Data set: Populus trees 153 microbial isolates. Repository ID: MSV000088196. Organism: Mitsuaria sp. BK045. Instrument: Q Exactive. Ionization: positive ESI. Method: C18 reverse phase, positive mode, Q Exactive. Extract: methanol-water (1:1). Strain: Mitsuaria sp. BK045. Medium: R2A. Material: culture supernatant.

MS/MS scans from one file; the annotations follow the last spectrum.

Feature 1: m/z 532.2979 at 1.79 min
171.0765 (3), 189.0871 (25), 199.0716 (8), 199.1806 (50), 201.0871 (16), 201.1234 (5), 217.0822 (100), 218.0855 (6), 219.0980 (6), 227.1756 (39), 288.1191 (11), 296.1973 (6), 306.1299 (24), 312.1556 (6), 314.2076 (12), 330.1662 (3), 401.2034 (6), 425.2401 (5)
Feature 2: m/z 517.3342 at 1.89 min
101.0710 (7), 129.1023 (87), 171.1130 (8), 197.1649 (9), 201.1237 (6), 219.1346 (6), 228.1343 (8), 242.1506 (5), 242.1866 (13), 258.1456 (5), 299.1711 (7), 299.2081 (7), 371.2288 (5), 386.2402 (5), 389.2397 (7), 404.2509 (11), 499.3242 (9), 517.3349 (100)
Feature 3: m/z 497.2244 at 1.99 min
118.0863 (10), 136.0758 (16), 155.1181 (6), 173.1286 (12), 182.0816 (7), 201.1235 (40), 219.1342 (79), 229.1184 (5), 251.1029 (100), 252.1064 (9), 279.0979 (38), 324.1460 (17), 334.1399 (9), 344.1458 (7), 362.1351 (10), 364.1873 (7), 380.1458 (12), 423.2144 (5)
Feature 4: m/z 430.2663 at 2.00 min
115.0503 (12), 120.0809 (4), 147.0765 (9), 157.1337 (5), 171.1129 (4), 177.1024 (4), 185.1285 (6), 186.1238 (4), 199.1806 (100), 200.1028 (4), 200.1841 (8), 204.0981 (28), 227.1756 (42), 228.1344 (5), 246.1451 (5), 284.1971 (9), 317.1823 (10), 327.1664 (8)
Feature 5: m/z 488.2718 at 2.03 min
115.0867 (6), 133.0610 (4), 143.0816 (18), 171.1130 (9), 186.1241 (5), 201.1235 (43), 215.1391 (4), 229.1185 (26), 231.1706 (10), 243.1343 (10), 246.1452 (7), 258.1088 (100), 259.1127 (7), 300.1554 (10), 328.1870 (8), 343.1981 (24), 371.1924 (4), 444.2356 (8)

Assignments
1 (532.2979): C23H42N5O9+; most likely C23H41N5O9 as [M+H]+. No structure assigned.
Peaks: m/z 189.0871 C7H13N2O4+ | m/z 199.0716 C8H11N2O4+ | m/z 199.1806 C11H23N2O+ | m/z 201.0871 C8H13N2O4+ | m/z 201.1234 C9H17N2O3+ | m/z 217.0822 C8H13N2O5+ | m/z 219.0980 C8H15N2O5+ | m/z 227.1756 C12H23N2O2+ | m/z 288.1191 C11H18N3O6+ | m/z 296.1973 C15H26N3O3+ | m/z 306.1299 C11H20N3O7+ | m/z 312.1556 C14H22N3O5+ | m/z 314.2076 C15H28N3O4+ | m/z 401.2034 C17H29N4O7+ (C6H13NO2 lost) | m/z 425.2401 C20H33N4O6+ (C3H9NO3 lost)
2 (517.3342): C23H45N6O7+; most likely C23H44N6O7 as [M+H]+. No structure assigned.
Peaks: m/z 101.0710 C4H9N2O+ | m/z 129.1023 C6H13N2O+ | m/z 171.1130 C8H15N2O2+ | m/z 197.1649 C11H21N2O+ | m/z 201.1237 C9H17N2O3+ | m/z 228.1343 C10H18N3O3+ | m/z 242.1506 C11H20N3O3+ | m/z 242.1866 C12H24N3O2+ | m/z 258.1456 C11H20N3O4+ | m/z 299.1711 C13H23N4O4+ | m/z 299.2081 C14H27N4O3+ | m/z 371.2288 C17H31N4O5+ (C6H14N2O2 lost) | m/z 386.2402 C17H32N5O5+ (C6H13NO2 lost) | m/z 389.2397 C17H33N4O6+ (C6H12N2O lost) | m/z 404.2509 C17H34N5O6+ (C6H11NO lost) | m/z 499.3242 C23H43N6O6+ (H2O lost) | m/z 517.3349 C23H45N6O7+ precursor
3 (497.2244): C22H33N4O9+; most likely C22H32N4O9 as [M+H]+. No structure assigned. Class: Polypeptides.
Peaks: m/z 118.0863 C5H12NO2+ | m/z 136.0758 C8H10NO+ | m/z 155.1181 C8H15N2O+ | m/z 173.1286 C8H17N2O2+ | m/z 182.0816 C9H12NO3+ | m/z 201.1235 C9H17N2O3+ | m/z 219.1342 C9H19N2O4+ | m/z 229.1184 C10H17N2O4+ | m/z 251.1029 C12H15N2O4+ | m/z 279.0979 C13H15N2O5+ | m/z 324.1460 C19H20N2O3+• | m/z 334.1399 C16H20N3O5+ (C6H13NO4 lost) | m/z 344.1458 C14H22N3O7+ (C8H11NO2 lost) | m/z 362.1351 C17H20N3O6+ (C5H13NO3 lost) | m/z 364.1873 C18H26N3O5+ (C4H7NO4 lost) | m/z 380.1458 C17H22N3O7+ (C5H11NO2 lost) | m/z 423.2144 C21H31N2O7+ (CH2N2O2 lost)
4 (430.2663): C19H36N5O6+; most likely C19H35N5O6 as [M+H]+. No structure assigned.
Peaks: m/z 115.0503 C4H7N2O2+ | m/z 147.0765 C5H11N2O3+ | m/z 157.1337 C8H17N2O+ | m/z 171.1129 C8H15N2O2+ | m/z 177.1024 C10H13N2O+ | m/z 185.1285 C9H17N2O2+ | m/z 186.1238 C8H16N3O2+ | m/z 199.1806 C11H23N2O+ | m/z 204.0981 C7H14N3O4+ | m/z 227.1756 C12H23N2O2+ | m/z 228.1344 C10H18N3O3+ | m/z 246.1451 C10H20N3O4+ (C9H16N2O2 lost) | m/z 284.1971 C14H26N3O3+ (C5H10N2O3 lost) | m/z 317.1823 C13H25N4O5+ (C6H11NO lost) | m/z 327.1664 C14H23N4O5+ (C5H13NO lost)
5 (488.2718): C21H38N5O8+; most likely C21H37N5O8 as [M+H]+. No structure assigned.
Peaks: m/z 115.0867 C5H11N2O+ | m/z 133.0610 C4H9N2O3+ | m/z 143.0816 C6H11N2O2+ | m/z 171.1130 C8H15N2O2+ | m/z 186.1241 C8H16N3O2+ | m/z 201.1235 C9H17N2O3+ | m/z 215.1391 C10H19N2O3+ | m/z 229.1185 C10H17N2O4+ | m/z 231.1706 C11H23N2O3+ | m/z 243.1343 C11H19N2O4+ | m/z 246.1452 C10H20N3O4+ | m/z 258.1088 C10H16N3O5+ | m/z 300.1554 C13H22N3O5+ (C8H16N2O3 lost) | m/z 328.1870 C15H26N3O5+ (C6H12N2O3 lost) | m/z 343.1981 C15H27N4O5+ (C6H11NO3 lost) | m/z 371.1924 C16H27N4O6+ (C5H11NO2 lost) | m/z 444.2356 C20H34N3O8+ (CH4N2 lost)
